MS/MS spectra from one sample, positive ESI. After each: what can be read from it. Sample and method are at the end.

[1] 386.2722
57.0703 (7, C4H9+), 61.0111 (8, C2H5S+), 67.0546 (7, C5H7+), 71.0858 (13, C5H11+), 72.0810 (34, C4H10N+), 83.0856 (7, C6H11+), 87.0263 (17, C4H7S+), 90.0372 (7, C3H8NS+), 95.0855 (10, C7H11+), 99.0803 (16, C6H11O+), 100.1120 (97, C6H14N+), 109.1012 (18, C8H13+), 119.0855 (16, C9H11+), 131.0888 (16, C7H15S+), 137.0959 (48, C9H13O+), 155.1065 (13, C9H15O2+), 170.1538 (72, C10H20NO+), 173.1171 (25, C9H17O3+), 185.0993 (24, C10H17OS+), 200.2005 (27, C12H26NO+ (C9H14O2S lost)), 203.1097 (36, C10H19O2S+ (C11H21NO lost)), 224.1636 (8, C13H22NO2+ (C8H18OS lost)), 242.1745 (9, C13H24NO3+ (C8H16S lost)), 254.2109 (6, C15H28NO2+ (C6H12OS lost)), 258.2063 (5, C14H28NO3+ (C7H12S lost)), 272.2218 (98, C15H30NO3+ (C6H10S lost)), 338.2682 (14, C20H36NO3+ (CH4S lost)), 386.2723 (100, C21H40NO3S+ (precursor))
ID: Tentative composition C21H40NO3S+. Confidence 0.80. RT = 4.5 min

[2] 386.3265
57.0704 (4, C4H9+), 61.0110 (4), 67.0546 (5, C5H7+), 71.0859 (4, C5H11+), 72.0811 (13, C4H10N+), 87.0264 (7), 95.0857 (6, C7H11+), 99.0803 (8, C6H11O+), 100.1120 (90, C6H14N+), 109.1012 (14, C8H13+), 119.0852 (7, C9H11+), 137.0960 (21, C9H13O+), 155.1064 (10, C9H15O2+), 170.1538 (29, C10H20NO+), 173.1170 (21, C9H17O3+), 185.0993 (11), 200.2011 (11, C12H26NO+ (C10H18O3 lost)), 203.1095 (15), 254.2116 (8, C15H28NO2+ (C7H16O2 lost)), 272.2218 (100, C15H30NO3+ (C7H14O lost)), 386.3261 (26, C22H44NO4+ (precursor))
ID: Tentative composition C22H44NO4+. Confidence 0.89. RT = 4.5 min

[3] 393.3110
55.0546 (1, C4H7+), 57.0703 (2, C4H9+), 81.0700 (1, C6H9+), 84.0811 (1, C5H10N+), 86.0965 (2, C5H12N+), 93.0700 (1, C7H9+), 95.0848 (1, C7H11+), 100.0757 (16, C5H10NO+), 103.1024 (1), 105.0701 (1, C8H9+), 107.0856 (1, C8H11+), 109.1014 (1, C8H13+), 126.1279 (1, C8H16N+), 132.0809 (1, C9H10N+), 149.1071 (2, C9H13N2+), 150.1276 (1, C10H16N+), 160.0753 (4, C10H10NO+), 187.0864 (4, C11H11N2O+), 219.1740 (2, C15H23O+ (C8H18N2O2 lost)), 234.1850 (3, C15H24NO+ (C8H17NO2 lost)), 276.2316 (1, C18H30NO+ (C5H11NO2 lost)), 277.1902 (1, C16H25N2O2+ (C7H16O lost)), 294.2427 (11, C18H32NO2+ (C5H9NO lost)), 310.2353 (1), 334.2736 (2, C21H36NO2+ (C2H5NO lost)), 358.2742 (1, C23H36NO2+ (H2O + NH3 lost)), 375.3009 (16, C23H39N2O2+ (H2O lost)), 393.3109 (100, C23H41N2O3+ (precursor))
ID: Ion formula C23H41N2O3+; adduct and structure open. Confidence 0.99. RT = 4.5 min

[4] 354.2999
56.0500 (4), 58.0655 (9, C3H8N+), 69.0702 (16, C5H9+), 81.0700 (3), 98.0965 (4), 112.1121 (3), 154.1227 (4), 154.1590 (100, C10H20N+), 168.0477 (5), 180.1380 (4), 192.1378 (3), 198.1488 (17, C11H20NO2+ (C10H20O lost)), 224.1101 (4), 294.2417 (4, C18H32NO2+ (C3H8O lost)), 308.2035 (4), 336.1987 (72), 336.2712 (6), 337.2021 (3)
ID: Ion formula C21H40NO3+; adduct and structure open. Confidence 0.96. RT = 4.4 min

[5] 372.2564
84.0807 (5, C5H10N+), 86.0965 (39, C5H12N+), 88.0215 (23, C3H6NS+), 89.0056 (9, C3H5OS+), 95.0855 (7, C7H11+), 109.1013 (5, C8H13+), 114.1276 (4), 119.0849 (4, C9H11+), 133.1013 (5, C10H13+), 137.0963 (4, C9H13O+), 155.1064 (4), 168.1744 (5, C11H22N+), 173.1165 (6, C9H17O3+ (C11H21NS lost)), 186.1851 (30, C11H24NO+ (C9H14O2S lost)), 198.1482 (7, C11H20NO2+ (C9H18OS lost)), 200.2007 (8, C12H26NO+ (C8H12O2S lost)), 215.1100 (34, C11H19O2S+ (C9H19NO lost)), 254.2107 (4, C15H28NO2+ (C5H10OS lost)), 258.1520 (100, C13H24NO2S+ (C7H14O lost)), 258.2065 (12, C14H28NO3+ (C6H10S lost)), 272.2223 (11, C15H30NO3+ (C5H8S lost)), 277.2150 (4), 295.2273 (5, C18H31O3+ (C2H7NS lost)), 340.2827 (5), 355.2635 (4), 372.2589 (28, C20H38NO3S+ (precursor))
ID: Tentative composition C20H38NO3S+. Confidence 0.77. RT = 4.5 min

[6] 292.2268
80.0495 (2), 84.0808 (3), 94.0650 (6, C6H8N+ (C12H22O2 lost)), 105.0698 (65, C8H9+ (C10H21NO2 lost)), 122.0964 (6, C8H12N+ (C10H18O2 lost)), 176.1431 (11, C12H18N+ (C6H12O2 lost)), 204.1384 (2), 222.1487 (30, C13H20NO2+ (C5H10 lost)), 246.2216 (3, C17H28N+ (CH2O2 lost)), 274.1801 (9), 274.2161 (13, C18H28NO+ (H2O lost)), 292.2267 (100, C18H30NO2+ (precursor))
ID: Ion formula C18H30NO2+; adduct and structure open. Confidence 0.99. RT = 4.5 min

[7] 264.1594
86.0965 (100, C5H12N+ (C10H10O3 lost)), 105.0698 (46, C8H9+ (C7H13NO3 lost)), 132.1018 (57, C6H14NO2+ (C9H8O lost)), 218.1538 (6, C14H20NO+ (CH2O2 lost))
ID: C15H22NO3+; most likely C15H21NO3 as [M+H]+. No structure assigned. Confidence 0.99. RT = 4.5 min

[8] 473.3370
130.0652 (14, C9H8N+), 144.0806 (27, C10H10N+), 156.0808 (5, C11H10N+), 158.0964 (57, C11H12N+), 168.0804 (16, C12H10N+), 169.0882 (7), 170.0963 (14, C12H12N+), 180.0807 (12, C13H10N+), 182.0961 (19, C13H12N+), 184.1115 (7, C13H14N+), 194.0964 (8, C14H12N+), 196.1118 (9, C14H14N+), 220.1122 (5, C16H14N+), 240.1749 (23, C17H22N+), 258.1853 (29, C17H24NO+), 266.1901 (100, C19H24N+), 283.2178 (17), 284.1999 (8, C19H26NO+ (C9H19NO3 lost)), 312.1960 (41, C20H26NO2+ (C8H19NO2 lost)), 330.2056 (23, C20H28NO3+ (C8H17NO lost)), 338.2114 (57), 355.2373 (10, C22H31N2O2+ (C6H14O2 lost)), 420.2890 (44, C28H38NO2+ (2 H2O + NH3 lost)), 437.3156 (41, C28H41N2O2+ (2 H2O lost)), 438.3012 (10, C28H40NO3+ (H2O + NH3 lost)), 455.3270 (25, C28H43N2O3+ (H2O lost)), 456.3105 (11, C28H42NO4+ (NH3 lost)), 473.3350 (11, C28H45N2O4+ (precursor))
ID: Ion formula C28H45N2O4+; adduct and structure open. Confidence 0.99. RT = 4.5 min

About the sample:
Source given for the study: environmental samples
Mass spectrometer: Q Exactive
Study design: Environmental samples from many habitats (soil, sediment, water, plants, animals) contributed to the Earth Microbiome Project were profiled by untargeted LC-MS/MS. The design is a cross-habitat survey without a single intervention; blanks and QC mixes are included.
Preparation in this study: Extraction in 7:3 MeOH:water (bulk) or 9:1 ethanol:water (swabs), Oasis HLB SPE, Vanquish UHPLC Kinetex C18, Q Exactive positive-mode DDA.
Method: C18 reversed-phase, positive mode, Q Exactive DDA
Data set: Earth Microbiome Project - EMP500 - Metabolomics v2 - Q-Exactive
